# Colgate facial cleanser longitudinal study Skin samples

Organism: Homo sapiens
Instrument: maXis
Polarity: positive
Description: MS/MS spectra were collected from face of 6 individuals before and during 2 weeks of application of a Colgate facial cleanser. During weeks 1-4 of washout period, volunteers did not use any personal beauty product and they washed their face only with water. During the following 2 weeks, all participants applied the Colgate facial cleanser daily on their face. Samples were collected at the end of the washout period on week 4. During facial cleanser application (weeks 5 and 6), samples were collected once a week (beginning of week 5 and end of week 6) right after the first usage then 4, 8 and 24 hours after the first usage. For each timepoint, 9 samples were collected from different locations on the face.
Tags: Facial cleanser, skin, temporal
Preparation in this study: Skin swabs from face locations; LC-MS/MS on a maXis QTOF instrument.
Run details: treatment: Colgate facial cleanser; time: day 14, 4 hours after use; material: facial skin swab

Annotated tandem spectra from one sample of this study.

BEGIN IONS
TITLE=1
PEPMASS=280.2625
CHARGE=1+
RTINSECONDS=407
81.0684 2
95.0847 9 C7H11+
97.1020 3 C7H13+
99.0805 2
100.0784 3
109.1008 5 C8H13+
114.0945 2
121.1001 2
125.0961 2
133.0980 2
142.1206 3
147.1175 3
149.1310 2 C11H17+
151.1103 2 C10H15O+
161.1328 5
163.1486 5 C12H19+
165.1637 6 C12H21+
170.1568 3
171.1560 2
179.1787 5 C13H23+
182.1499 2
184.1680 3 C11H22NO+ (loss of C7H12)
235.2044 3 C16H27O+ (loss of C2H7N)
245.2251 19 C18H29+ (loss of H2O + NH3)
246.2285 3
263.2365 51 C18H31O+ (loss of NH3)
264.2422 9
280.2633 100 precursor
END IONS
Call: Ion formula C18H34NO+; adduct and structure open. (p = 1.00)

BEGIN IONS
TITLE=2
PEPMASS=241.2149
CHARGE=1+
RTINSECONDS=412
83.0852 4 C6H11+
85.1017 5 C6H13+
95.0865 6
97.0642 6 C6H9O+
97.0999 5 C7H13+
101.0601 4 C5H9O2+
109.0996 7 C8H13+
111.0782 6
115.0760 4 C6H11O2+
123.1160 6 C9H15+
125.0947 5 C8H13O+
129.0899 4 C7H13O2+
135.1161 9
139.1126 8
143.1049 8 C8H15O2+ (loss of C7H14)
149.1337 13
153.1254 7 C10H17O+ (loss of C5H12O)
157.1208 6 C9H17O2+ (loss of C6H12)
163.1453 5
167.1426 14 C11H19O+ (loss of C4H10O)
171.1370 6 C10H19O2+ (loss of C5H10)
181.1582 7 C12H21O+ (loss of C3H8O)
185.1534 6 C11H21O2+ (loss of C4H8)
205.1942 71 C15H25+ (loss of 2 H2O)
206.1973 12
223.2050 100 C15H27O+ (loss of H2O)
224.2091 15
241.2157 58 precursor
END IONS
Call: Likely formula C15H28O2 ([M+H]+, ion C15H29O2+). (p = 0.94)

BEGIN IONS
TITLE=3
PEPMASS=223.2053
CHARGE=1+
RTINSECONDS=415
81.0713 2
91.0518 2
95.0869 6
97.1001 6 C7H13+
109.0973 2
111.1193 4
123.1129 3
135.1186 10
137.1268 2
149.1253 6
161.9399 3
178.1254 2
205.0857 3
205.1945 32 C15H25+ (loss of H2O)
206.2008 5
207.0630 3
207.2031 4
223.2034 100 precursor
END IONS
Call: Likely formula C15H26O ([M+H]+, ion C15H27O+). (p = 0.92).
Chance of each structure for C15H26O [M+H]+: 43% Guaiol(-), CC1CCC(C(C)(C)O)CC2=C1CCC2C | 5% palustrol, CC1CCC2(O)C(C)CCC3C(C12)C3(C)C | 4% 3,3,5,9-tetramethyltricyclo[6.3.0.01,5]undecan-2-ol, CC1CCC23C1CCC2(C)CC(C)(C)C3O | 48% other

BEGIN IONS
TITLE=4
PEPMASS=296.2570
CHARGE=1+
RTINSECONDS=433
93.0705 3
95.0860 5 C7H11+
97.0622 6
97.1006 13 C7H13+
109.1029 7
111.0798 12 C7H11O+
121.1002 12 C9H13+
123.1194 3
125.0963 11 C8H13O+
129.0909 6 C7H13O2+
139.1120 4
143.1058 10 C8H15O2+
149.1300 13
163.1489 7
167.1431 7 C11H19O+
171.1367 5 C10H19O2+
171.1761 4
181.1600 11
185.1547 9
199.1674 5 C12H23O2+ (loss of C6H11N)
213.1842 6 C13H25O2+ (loss of C5H9N)
219.2117 36
220.2157 6
231.2099 7 C17H27+ (loss of CH7NO2)
237.2207 91 C16H29O+ (loss of C2H5NO)
238.2247 16
255.2325 100 C16H31O2+ (loss of C2H3N)
256.2360 6
END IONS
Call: Ion formula C18H34NO2+; adduct and structure open. Another ion of the same compound would help confirm this. (p = 0.93)

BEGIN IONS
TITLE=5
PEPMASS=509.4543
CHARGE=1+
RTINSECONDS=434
109.1011 3
111.0811 5 C7H11O+
121.1018 4
123.1148 4
149.1293 4
153.1281 4
163.1505 4
171.1402 4
181.1572 4
199.1682 5 C12H23O2+
219.2100 17 C16H27+
220.2161 5
237.2212 49 C16H29O+
238.2234 8
255.2309 100 C16H31O2+
256.2352 14
427.3389 7
507.3293 4
END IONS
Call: Ion formula C32H61O4+; adduct and structure open. (p = 1.00)

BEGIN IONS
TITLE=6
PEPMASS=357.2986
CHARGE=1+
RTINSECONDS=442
95.0849 9 C7H11+
97.0634 4 C6H9O+
97.1008 4 C7H13+
107.0843 3 C8H11+
109.0997 6 C8H13+
111.0796 4 C7H11O+
111.1160 6 C8H15+
118.0835 3
121.0996 8 C9H13+
123.1157 4 C9H15+
135.1167 9 C10H15+
149.1310 5 C11H17+
247.2410 39 C18H31+
248.2460 7
265.2510 100 C18H33O+ (loss of C3H8O3)
266.2535 20
283.2621 14 C18H35O2+ (loss of C3H6O2)
339.2886 52 C21H39O3+ (loss of H2O)
340.2907 13
357.2981 22 precursor
END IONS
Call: MG 18:1, C21H40O4, [M+H]+ (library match). The chain is known only by its carbons and double bonds.

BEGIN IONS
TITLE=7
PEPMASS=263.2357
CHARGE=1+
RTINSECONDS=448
83.0836 2
93.0723 7
95.0836 4
97.0633 4 C6H9O+
97.1040 3
105.0679 3
109.1040 3
123.0821 2
127.1163 2
133.0994 7 C10H13+
137.1009 3
137.1310 2 C10H17+
147.1160 2 C11H15+
149.1308 2 C11H17+
161.1311 6 C12H17+
163.1511 2
165.1646 3
176.1495 3
179.1811 4
181.1558 4
189.1620 3 C14H21+ (loss of C4H10O)
217.2032 2
219.2149 3
222.1964 2
243.2184 2
245.2261 28 C18H29+ (loss of H2O)
246.2296 4
263.2362 100 precursor
END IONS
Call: Ion formula C18H31O+; adduct and structure open. (p = 0.99)

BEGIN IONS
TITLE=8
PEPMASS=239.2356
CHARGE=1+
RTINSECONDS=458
81.0694 40 C6H9+
82.9351 3
83.0868 31
85.0669 6
85.1013 52 C6H13+
86.1070 6
93.0691 5 C7H9+
95.0857 100 C7H11+
96.0903 10
97.1001 41 C7H13+
98.1044 5
99.1146 8
107.0818 4
109.1002 63 C8H13+
111.1168 15 C8H15+
123.1160 45 C9H15+
124.1214 4
125.1320 5 C9H17+
126.1328 3
128.1531 4
137.1325 10 C10H17+
141.1692 4
151.1450 15
165.1638 5 C12H21+ (loss of C4H10O)
179.1773 5 C13H23+ (loss of C3H8O)
221.2318 13
222.2267 3
239.2349 75 precursor
END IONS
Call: Ion formula C16H31O+; adduct and structure open. (p = 1.00)

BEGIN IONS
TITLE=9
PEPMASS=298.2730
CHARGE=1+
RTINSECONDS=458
95.0859 6 C7H11+
239.2354 42 C16H31O+ (loss of C2H5NO)
240.2392 8
257.2454 100 C16H33O2+ (loss of C2H3N)
258.2498 13
275.2558 18
276.2617 3
END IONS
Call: Ion formula C18H36NO2+; adduct and structure open. (p = 0.95)

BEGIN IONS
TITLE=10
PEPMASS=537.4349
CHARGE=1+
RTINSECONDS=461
89.0595 65
97.1025 13
111.1172 8 C8H15+
117.0895 22 C6H13O2+
133.0863 90
134.0883 10
177.1097 42
221.1364 28
224.0677 9
265.1657 7
285.0130 12
299.2935 20 C19H39O2+
300.3014 13
313.3092 7 C20H41O2+
314.3098 8
327.2015 48 C14H31O8+
328.2045 14
343.3197 12 C21H43O3+
347.1629 10
355.0718 8
357.3326 11 C22H45O3+
371.1010 17
372.0999 7
377.2175 12
428.2631 9
449.3745 11
535.3565 8
537.4371 100 precursor
END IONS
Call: Likely formula C29H60O8 ([M+H]+, ion C29H61O8+). (p = 0.91).
Chance of each structure for C29H60O8 [M+H]+: 29% CCCCCCCCCCCCCCCOCCOCCOCCOCCOCCOCCOCCO | 71% other

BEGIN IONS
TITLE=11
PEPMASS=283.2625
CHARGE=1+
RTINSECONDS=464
95.0845 20 C7H11+
111.1150 13 C8H15+
121.1002 15 C9H13+
129.0898 9 C7H13O2+
135.1150 12 C10H15+
139.1115 18 C9H15O+
149.1367 8
153.1288 11
157.1231 14
163.1510 17
167.1396 10
171.1390 11
177.1612 10
181.1584 20 C12H21O+
185.1529 11 C11H21O2+ (loss of C7H14)
191.1775 12
195.1721 11 C13H23O+ (loss of C5H12O)
199.1696 10 C12H23O2+ (loss of C6H12)
209.1890 16 C14H25O+ (loss of C4H10O)
213.1865 16
223.2061 9 C15H27O+ (loss of C3H8O)
227.1935 10
241.2164 10 C15H29O2+ (loss of C3H6)
247.2404 42 C18H31+ (loss of 2 H2O)
248.2414 10
265.2514 100 C18H33O+ (loss of H2O)
266.2537 9
283.2623 64 precursor
END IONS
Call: Ion formula C18H35O2+; adduct and structure open. (p = 1.00)

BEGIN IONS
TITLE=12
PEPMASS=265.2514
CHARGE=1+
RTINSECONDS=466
83.0892 2
91.0528 2 C7H7+
93.0678 2
95.0863 4 C7H11+
97.0993 1
107.0833 1
109.1000 2 C8H13+
111.1162 1 C8H15+
121.1017 2 C9H13+
122.1030 1
123.1155 1 C9H15+
125.1285 1
135.1151 3 C10H15+
137.1361 2
149.1344 2
151.1490 3
163.1460 2 C12H19+
165.0872 1
165.1515 1
177.1592 2
178.1649 1
179.1759 1
191.1858 1
205.1898 1
206.1953 1
247.2414 13 C18H31+ (loss of H2O)
248.2444 3
265.2517 100 precursor
END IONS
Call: Ion formula C18H33O+; adduct and structure open. Possibly formed in the source. (p = 1.00)

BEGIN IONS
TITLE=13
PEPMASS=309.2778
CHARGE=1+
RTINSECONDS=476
95.0855 23 C7H11+
97.0628 20
97.1007 56 C7H13+
109.1001 18 C8H13+
111.1154 44 C8H15+
121.1002 11 C9H13+
122.1062 12
123.1135 15
125.1324 22 C9H17+
133.1052 12
135.1153 11 C10H15+
139.1476 14 C10H19+
151.1066 15
157.1150 13
161.1297 14
179.1419 24 C12H19O+
183.1383 19 C11H19O2+
189.1615 13
191.1817 14
193.1547 15
207.1697 23
235.2057 15 C16H27O+ (loss of C4H10O)
236.2060 11
273.2513 37
274.2719 17
291.2653 100 C20H35O+ (loss of H2O)
292.2743 16
309.2761 42 precursor
END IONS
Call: Ion formula C20H37O2+; adduct and structure open. (p = 1.00)

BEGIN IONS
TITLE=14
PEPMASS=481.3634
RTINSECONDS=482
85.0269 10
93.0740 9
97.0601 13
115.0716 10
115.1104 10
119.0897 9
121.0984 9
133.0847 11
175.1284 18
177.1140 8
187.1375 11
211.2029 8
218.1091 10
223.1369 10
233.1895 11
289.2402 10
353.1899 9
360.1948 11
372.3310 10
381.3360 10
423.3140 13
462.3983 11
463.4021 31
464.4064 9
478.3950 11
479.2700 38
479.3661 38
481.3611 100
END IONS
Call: No annotation.

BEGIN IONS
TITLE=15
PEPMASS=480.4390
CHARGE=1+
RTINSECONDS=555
226.2173 100 C14H28NO+
227.2170 29
244.2270 41 C14H30NO2+
245.2336 10
254.2458 15 C16H32NO+
298.2796 4
464.4277 4
480.4343 10 precursor
END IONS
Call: Ion formula C30H58NO3+; adduct and structure open. (p = 0.98)

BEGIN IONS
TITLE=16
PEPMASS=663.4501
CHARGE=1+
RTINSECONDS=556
115.1119 12
123.1140 2
173.1535 9
175.1319 2
231.1904 3
233.1734 3
243.1732 4
251.0491 8
289.2379 3
299.1684 2
311.2167 3
327.0772 30
328.0812 7
383.1400 39 C22H24O4P+
384.1395 5
385.1476 2
439.2014 45 C26H32O4P+
440.2028 13
441.2093 3
495.2664 62 C30H40O4P+
496.2733 16
497.2758 8
551.3293 49 C34H48O4P+
552.3272 19
607.3909 34 C38H56O4P+ (loss of C4H8)
608.3969 15
609.4071 2
663.4521 100 precursor
END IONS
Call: [M+H]+ of Tris(2,4-di-tert-butylphenyl)phosphate (C42H63O4P); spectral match. CC(C)(C)c1ccc(OP(=O)(Oc2ccc(C(C)(C)C)cc2C(C)(C)C)Oc2ccc(C(C)(C)C)cc2C(C)(C)C)c(C(C)(C)C)c1 Isomers are not excluded.

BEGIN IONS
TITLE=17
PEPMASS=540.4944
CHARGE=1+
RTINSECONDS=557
87.0441 9 C4H7O2+
97.0985 6
110.0734 8
167.1702 9
211.2024 7
225.2467 8
236.2341 12
238.2532 18 C16H32N+
250.2537 100 C17H32N+
251.2591 32
264.2708 5
265.2711 5
267.2314 5 C17H31O2+
268.2595 18
272.2552 5 C16H34NO2+
282.2870 4
283.2678 4
311.3183 6
326.2443 5
492.4956 5
504.4746 26 C33H62NO2+ (loss of 2 H2O)
506.4752 5
522.4899 68 C33H64NO3+ (loss of H2O)
523.4843 16
524.4914 5
538.4546 4
538.5128 4
538.5444 6
END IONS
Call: Ion formula C33H66NO4+; adduct and structure open. (p = 1.00)

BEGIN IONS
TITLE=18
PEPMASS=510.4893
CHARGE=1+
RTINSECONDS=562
139.0742 9 C8H11O2+
139.1097 10 C9H15O+
142.9370 18
171.1465 10
208.2118 8
229.2424 11
236.2403 65
237.2524 9
250.2491 15
251.2611 9
252.2722 13
254.2679 14
264.2661 71 C18H34N+
265.2690 16
270.2401 12 C16H32NO2+
281.2677 7
282.2784 39 C18H36NO+
293.2437 8
309.2935 8
336.3055 9
367.3537 7 C24H47O2+
463.4673 15
471.8014 10
474.4572 19
490.4469 10
492.4761 100 C32H62NO2+ (loss of H2O)
493.4808 41
494.4996 14
END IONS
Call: Head-group and chain ions give ceramide: Cer 18:1;O2/14:0, C32H63NO3, [M+H]+. Double-bond positions are not determined.

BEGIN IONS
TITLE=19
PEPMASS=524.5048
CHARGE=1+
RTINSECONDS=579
112.0780 15
126.0558 13
136.1154 12
152.0427 14
198.0446 13
204.1707 11
238.2507 9 C16H32N+
239.2054 10
247.1674 13
250.2505 100 C17H32N+
252.2769 20
257.1351 10
264.2672 41 C18H34N+
265.2608 9
266.2710 14
268.2625 37 C17H34NO+
270.2465 28
271.2324 13
326.2644 11
327.2079 14
356.2125 12
369.3685 11 C24H49O2+
417.4546 15
488.4525 12
506.4918 50 C33H64NO2+ (loss of H2O)
507.4962 36
521.2559 21
522.5552 27
END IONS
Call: Level 3: Cer 33:1;O2 | C33H65NO3 | [M+H]+.
